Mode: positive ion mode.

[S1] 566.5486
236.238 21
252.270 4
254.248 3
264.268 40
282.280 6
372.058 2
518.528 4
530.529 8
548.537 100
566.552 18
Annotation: Fragments are those of a ceramide. Mass fits Cer 36:1;O2, C36H71NO3, as [M+H]+. It comes off at 452 s.
Peak assignments: 566.552 = C36H72NO3+ (precursor); 530.529 = C36H68NO+; 282.280 = C18H36NO+; 264.268 = C18H34N+; 252.270 = C17H34N+; 236.238 = C16H30N+

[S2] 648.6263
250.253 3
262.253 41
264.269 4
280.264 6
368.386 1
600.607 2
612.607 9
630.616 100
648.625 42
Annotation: C42H82NO3+; most likely C42H81NO3 as [M+H]+. No structure assigned. Likely class: Sphingolipids. It comes off at 521 s.
Peak assignments: 648.625 = C42H82NO3+ (precursor); 630.616 = C42H80NO2+; 612.607 = C42H78NO+; 280.264 = C18H34NO+; 264.269 = C18H34N+; 262.253 = C18H32N+

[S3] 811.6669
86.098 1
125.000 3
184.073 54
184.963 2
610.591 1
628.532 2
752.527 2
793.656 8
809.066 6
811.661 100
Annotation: SM 42:3;O2, C47H91N2O6P, [M+H]+; sphingomyelin by its class-specific fragments. Sum composition; the individual chains are not resolved. It comes off at 440 s.
Peak assignments: 811.661 = C47H92N2O6P+ (precursor); 793.656 = C47H90N2O5P+; 184.073 = C5H15NO4P+; 125.000 = C2H6O4P+

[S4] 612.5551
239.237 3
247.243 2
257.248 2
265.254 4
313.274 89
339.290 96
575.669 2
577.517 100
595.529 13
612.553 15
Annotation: Fragments are those of a diacylglycerol. Mass fits DG 16:0_18:1, C37H70O5, as [M+NH4]+. It comes off at 480 s.
Peak assignments: 612.553 = C37H74NO5+ (precursor); 595.529 = C37H71O5+; 577.517 = C37H69O4+; 339.290 = C21H39O3+; 313.274 = C19H37O3+; 265.254 = C18H33O+

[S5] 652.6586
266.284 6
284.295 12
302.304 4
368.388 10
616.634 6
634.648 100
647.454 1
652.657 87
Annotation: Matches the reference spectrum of Cer 42:0;O2: C42H85NO3, ion [M+H]+. Only the total of carbons and double bonds is known. Compound class: ceramide. It comes off at 546 s.
Peak assignments: 652.657 = C42H86NO3+ (precursor); 634.648 = C42H84NO2+; 368.388 = C24H50NO+; 302.304 = C18H40NO2+; 284.295 = C18H38NO+; 266.284 = C18H36N+

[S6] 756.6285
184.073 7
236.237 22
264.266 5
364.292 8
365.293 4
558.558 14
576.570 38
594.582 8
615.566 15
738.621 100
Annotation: C44H86NO8+; most likely C44H85NO8 as [M+H]+. No structure assigned. Likely class: Sphingolipids. It comes off at 449 s.
Peak assignments: 738.621 = C44H84NO7+; 594.582 = C38H76NO3+; 576.570 = C38H74NO2+; 236.237 = C16H30N+

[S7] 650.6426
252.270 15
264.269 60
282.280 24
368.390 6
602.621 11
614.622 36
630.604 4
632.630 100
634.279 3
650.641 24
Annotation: Cer 18:1;O2/24:0, C42H83NO3, [M+H]+; ceramide by its class-specific fragments. It comes off at 537 s.
Peak assignments: 650.641 = C42H84NO3+ (precursor); 614.622 = C42H80NO+; 602.621 = C41H80NO+; 368.390 = C24H50NO+; 282.280 = C18H36NO+; 264.269 = C18H34N+; 252.270 = C17H34N+

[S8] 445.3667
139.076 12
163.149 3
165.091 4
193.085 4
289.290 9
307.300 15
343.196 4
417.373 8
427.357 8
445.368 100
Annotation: The ion is C29H49O3+. It comes off at 472 s.
Peak assignments: 445.368 = C29H49O3+ (precursor); 427.357 = C29H47O2+; 417.373 = C28H49O2+; 307.300 = C21H39O+; 289.290 = C21H37+; 193.085 = C11H13O3+; 165.091 = C10H13O2+; 163.149 = C12H19+; 139.076 = C8H11O2+

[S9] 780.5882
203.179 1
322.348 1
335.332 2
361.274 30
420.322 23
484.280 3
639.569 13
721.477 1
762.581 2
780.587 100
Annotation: C45H83NO7P+; most likely C45H82NO7P as [M+H]+. No structure assigned. Likely class: Glycerophospholipids. It comes off at 475 s.
Peak assignments: 780.587 = C45H83NO7P+ (precursor); 762.581 = C45H81NO6P+; 639.569 = C43H75O3+; 420.322 = C22H47NO4P+; 361.274 = C23H37O3+; 335.332 = C23H43O+; 322.348 = C22H44N+

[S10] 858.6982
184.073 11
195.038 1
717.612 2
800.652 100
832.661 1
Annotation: No confident match or formula. It comes off at 479 s.

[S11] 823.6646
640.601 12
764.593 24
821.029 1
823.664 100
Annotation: [M+Na]+ of SM 41:1;O2, C46H93N2O6P. It comes off at 486 s.
Peak assignments: 823.664 = C46H93N2NaO6P+ (precursor); 764.593 = C43H84NNaO6P+

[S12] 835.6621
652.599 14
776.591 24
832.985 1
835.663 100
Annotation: [M+Na]+ of SM 42:2;O2, C47H93N2O6P. It comes off at 468 s.
Peak assignments: 835.663 = C47H93N2NaO6P+ (precursor); 776.591 = C44H84NNaO6P+

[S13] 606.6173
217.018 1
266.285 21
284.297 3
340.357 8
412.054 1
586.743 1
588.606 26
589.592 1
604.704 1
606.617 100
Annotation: The ion is C40H80NO2+. Likely class: Sphingolipids. It comes off at 521 s.
Peak assignments: 606.617 = C40H80NO2+ (precursor); 589.592 = C40H77O2+; 588.606 = C40H78NO+; 340.357 = C22H46NO+; 284.297 = C18H38NO+; 266.285 = C18H36N+

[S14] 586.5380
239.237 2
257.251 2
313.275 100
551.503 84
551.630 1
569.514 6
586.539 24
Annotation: Lipid: DG 16:0_16:0 (C35H68O5, [M+NH4]+). It comes off at 477 s.
Peak assignments: 586.539 = C35H72NO5+ (precursor); 569.514 = C35H69O5+; 551.503 = C35H67O4+; 313.275 = C19H37O3+

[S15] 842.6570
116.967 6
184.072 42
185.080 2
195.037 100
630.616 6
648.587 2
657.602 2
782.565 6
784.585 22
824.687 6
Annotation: No confident match or formula. It comes off at 515 s.

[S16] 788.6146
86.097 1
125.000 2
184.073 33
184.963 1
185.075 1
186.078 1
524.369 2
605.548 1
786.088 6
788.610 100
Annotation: Fragments are those of a phosphatidylcholine. Mass fits PC 36:1, C44H86NO8P, as [M+H]+. It comes off at 439 s.
Peak assignments: 788.610 = C44H87NO8P+ (precursor); 184.073 = C5H15NO4P+; 125.000 = C2H6O4P+

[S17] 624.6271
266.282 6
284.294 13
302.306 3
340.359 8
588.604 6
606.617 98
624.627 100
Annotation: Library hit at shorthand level: Cer 40:0;O2 | C40H81NO3 | [M+H]+. Compound class: ceramide. It comes off at 521 s.
Peak assignments: 624.627 = C40H82NO3+ (precursor); 606.617 = C40H80NO2+; 340.359 = C22H46NO+; 302.306 = C18H40NO2+; 284.294 = C18H38NO+

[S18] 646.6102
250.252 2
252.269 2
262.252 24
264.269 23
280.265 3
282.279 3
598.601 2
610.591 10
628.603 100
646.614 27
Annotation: The ion is C42H80NO3+. Likely class: Sphingolipids. It comes off at 493 s.
Peak assignments: 646.614 = C42H80NO3+ (precursor); 628.603 = C42H78NO2+; 610.591 = C42H76NO+; 264.269 = C18H34N+; 262.252 = C18H32N+

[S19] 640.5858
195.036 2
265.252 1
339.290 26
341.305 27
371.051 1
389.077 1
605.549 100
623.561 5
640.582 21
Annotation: Lipid: DG 18:0_18:1 (C39H74O5, [M+NH4]+). Double-bond positions are not determined. It comes off at 513 s.
Peak assignments: 640.582 = C39H78NO5+ (precursor); 623.561 = C39H75O5+; 605.549 = C39H73O4+; 341.305 = C21H41O3+; 339.290 = C21H39O3+

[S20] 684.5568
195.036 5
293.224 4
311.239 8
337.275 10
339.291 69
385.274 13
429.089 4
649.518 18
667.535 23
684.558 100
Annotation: Head-group and chain ions give diacylglycerol: DG 18:1_22:6, C43H70O5, [M+NH4]+. Chain lengths come from the fragments; sn-positions and double-bond positions are open. It comes off at 455 s.
Peak assignments: 684.558 = C43H74NO5+ (precursor); 667.535 = C43H71O5+; 649.518 = C43H69O4+; 385.274 = C25H37O3+; 339.291 = C21H39O3+; 337.275 = C21H37O3+; 311.239 = C22H31O+

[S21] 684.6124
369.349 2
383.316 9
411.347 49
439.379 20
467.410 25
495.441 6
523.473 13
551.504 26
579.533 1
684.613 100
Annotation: Lipid: TG 38:0 (C41H78O6, [M+NH4]+). Sum composition; the individual chains are not resolved. It comes off at 552 s.
Peak assignments: 684.613 = C41H82NO6+ (precursor); 551.504 = C35H67O4+; 523.473 = C33H63O4+; 495.441 = C31H59O4+; 467.410 = C29H55O4+; 439.379 = C27H51O4+; 411.347 = C25H47O4+; 383.316 = C23H43O4+

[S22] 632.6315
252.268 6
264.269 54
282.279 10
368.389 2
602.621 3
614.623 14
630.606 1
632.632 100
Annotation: The ion is C42H82NO2+. Likely class: Sphingolipids. It comes off at 539 s.
Peak assignments: 632.632 = C42H82NO2+ (precursor); 614.623 = C42H80NO+; 602.621 = C41H80NO+; 282.279 = C18H36NO+; 264.269 = C18H34N+; 252.268 = C17H34N+

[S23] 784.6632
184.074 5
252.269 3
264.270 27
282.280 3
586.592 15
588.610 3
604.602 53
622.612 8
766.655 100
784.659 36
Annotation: C46H90NO8+; most likely C46H89NO8 as [M+H]+. No structure assigned. Likely class: Sphingolipids. It comes off at 477 s.
Peak assignments: 784.659 = C46H90NO8+ (precursor); 766.655 = C46H88NO7+; 622.612 = C40H80NO3+; 604.602 = C40H78NO2+; 586.592 = C40H76NO+; 264.270 = C18H34N+

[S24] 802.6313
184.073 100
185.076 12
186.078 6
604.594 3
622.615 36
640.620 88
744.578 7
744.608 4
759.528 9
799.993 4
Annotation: phosphatidylcholine; PC 37:1; C45H88NO8P; [M+H]+. It comes off at 463 s.
Peak assignments: 622.615 = C40H80NO3+; 184.073 = C5H15NO4P+

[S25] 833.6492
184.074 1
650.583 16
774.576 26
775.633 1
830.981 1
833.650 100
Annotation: [M+Na]+ of SM 42:3;O2, C47H91N2O6P. It comes off at 442 s.
Peak assignments: 833.650 = C47H91N2NaO6P+ (precursor); 774.576 = C44H82NNaO6P+

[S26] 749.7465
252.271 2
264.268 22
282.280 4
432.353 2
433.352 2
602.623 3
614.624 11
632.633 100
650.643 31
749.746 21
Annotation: [M+NH4]+ of Cer 48:2;O2, C48H93NO3. It comes off at 540 s.
Peak assignments: 749.746 = C48H97N2O3+ (precursor); 650.643 = C42H84NO3+; 632.633 = C42H82NO2+; 264.268 = C18H34N+

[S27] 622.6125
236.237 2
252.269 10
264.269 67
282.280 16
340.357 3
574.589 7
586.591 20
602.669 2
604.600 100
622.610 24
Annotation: Lipid: Cer 18:1;O2/22:0 (C40H79NO3, [M+H]+). It comes off at 511 s.
Peak assignments: 622.610 = C40H80NO3+ (precursor); 586.591 = C40H76NO+; 282.280 = C18H36NO+; 264.269 = C18H34N+; 252.269 = C17H34N+

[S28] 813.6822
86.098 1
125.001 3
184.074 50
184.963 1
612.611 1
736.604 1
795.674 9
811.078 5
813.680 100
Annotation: SM 42:2;O2, C47H93N2O6P, [M+H]+; sphingomyelin by its class-specific fragments. It comes off at 478 s.
Peak assignments: 813.680 = C47H94N2O6P+ (precursor); 795.674 = C47H92N2O5P+; 184.074 = C5H15NO4P+; 125.001 = C2H6O4P+

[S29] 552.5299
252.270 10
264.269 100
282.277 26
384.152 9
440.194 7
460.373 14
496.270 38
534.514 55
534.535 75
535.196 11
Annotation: Unassigned. It comes off at 460 s.

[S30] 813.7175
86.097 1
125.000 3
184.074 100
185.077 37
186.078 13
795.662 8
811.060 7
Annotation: Not annotated. It comes off at 445 s.

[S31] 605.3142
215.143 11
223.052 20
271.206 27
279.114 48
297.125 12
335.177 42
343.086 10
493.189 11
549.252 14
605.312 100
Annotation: C33H50O6P2, [M+H]+: Bis (2,4-di-tert-butylphenyl) pentaerythritol diphosphite or an isomer (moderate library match). CC(C)(C)c1ccc(OP2OCC3(CO2)COP(Oc2ccc(C(C)(C)C)cc2C(C)(C)C)OC3)c(C(C)(C)C)c1. It comes off at 441 s.
Peak assignments: 605.312 = C33H51O6P2+ (precursor); 271.206 = C19H27O+; 223.052 = C11H12O3P+; 215.143 = C15H19O+

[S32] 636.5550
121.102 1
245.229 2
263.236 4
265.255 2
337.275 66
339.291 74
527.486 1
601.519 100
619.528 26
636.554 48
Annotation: Head-group and chain ions give diacylglycerol: DG 18:1_18:2, C39H70O5, [M+NH4]+. It comes off at 464 s.
Peak assignments: 636.554 = C39H74NO5+ (precursor); 619.528 = C39H71O5+; 601.519 = C39H69O4+; 339.291 = C21H39O3+; 337.275 = C21H37O3+

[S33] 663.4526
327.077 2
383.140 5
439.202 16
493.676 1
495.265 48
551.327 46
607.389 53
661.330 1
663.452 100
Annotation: [M+H]+ of Tris(2,4-di-tert-butylphenyl)phosphate (C42H63O4P); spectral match. CC(C)(C)c1ccc(OP(=O)(Oc2ccc(C(C)(C)C)cc2C(C)(C)C)Oc2ccc(C(C)(C)C)cc2C(C)(C)C)c(C(C)(C)C)c1 Regioisomers cannot be ruled out by MS2. Class: Organic acids and derivatives / Organic phosphoric acids and derivatives. It comes off at 462 s.
Peak assignments: 663.452 = C42H64O4P+ (precursor); 607.389 = C38H56O4P+; 551.327 = C34H48O4P+; 495.265 = C30H40O4P+; 439.202 = C26H32O4P+; 383.140 = C22H24O4P+

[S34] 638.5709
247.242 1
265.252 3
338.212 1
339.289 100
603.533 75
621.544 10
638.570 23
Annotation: [M+NH4]+ of DG 18:1_18:1, C39H72O5 (rule-based lipid annotation). It comes off at 486 s.
Peak assignments: 638.570 = C39H76NO5+ (precursor); 621.544 = C39H73O5+; 603.533 = C39H71O4+; 339.289 = C21H39O3+

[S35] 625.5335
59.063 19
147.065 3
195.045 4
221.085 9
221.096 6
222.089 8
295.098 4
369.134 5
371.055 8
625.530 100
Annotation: No confident match or formula. It comes off at 495 s.

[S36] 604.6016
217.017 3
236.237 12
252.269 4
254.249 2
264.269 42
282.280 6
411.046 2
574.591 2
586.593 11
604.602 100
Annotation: The ion is C40H78NO2+. Likely class: Sphingolipids. It comes off at 513 s.
Peak assignments: 604.602 = C40H78NO2+ (precursor); 586.593 = C40H76NO+; 574.591 = C39H76NO+; 282.280 = C18H36NO+; 264.269 = C18H34N+; 254.249 = C16H32NO+; 252.269 = C17H34N+; 236.237 = C16H30N+

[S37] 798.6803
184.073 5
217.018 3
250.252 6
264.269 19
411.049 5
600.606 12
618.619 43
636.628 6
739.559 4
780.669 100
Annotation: C47H92NO8+; most likely C47H91NO8 as [M+H]+. No structure assigned. Likely class: Sphingolipids. It comes off at 494 s.
Peak assignments: 780.669 = C47H90NO7+; 636.628 = C41H82NO3+; 618.619 = C41H80NO2+; 600.606 = C41H78NO+; 264.269 = C18H34N+; 250.252 = C17H32N+

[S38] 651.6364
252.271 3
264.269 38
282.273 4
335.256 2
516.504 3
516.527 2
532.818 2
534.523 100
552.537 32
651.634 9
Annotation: [M+NH4]+ of Cer 41:2;O2, C41H79NO3. It comes off at 434 s.
Peak assignments: 651.634 = C41H83N2O3+ (precursor); 552.537 = C35H70NO3+; 534.523 = C35H68NO2+; 264.269 = C18H34N+

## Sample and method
Source: Homo sapiens
Sample metadata: clinical group: treatment-resistant depression; method: QTOF positive mode; time: about 3 weeks, before tenth ECT; treatment: electroconvulsive therapy; material: blood plasma
Title: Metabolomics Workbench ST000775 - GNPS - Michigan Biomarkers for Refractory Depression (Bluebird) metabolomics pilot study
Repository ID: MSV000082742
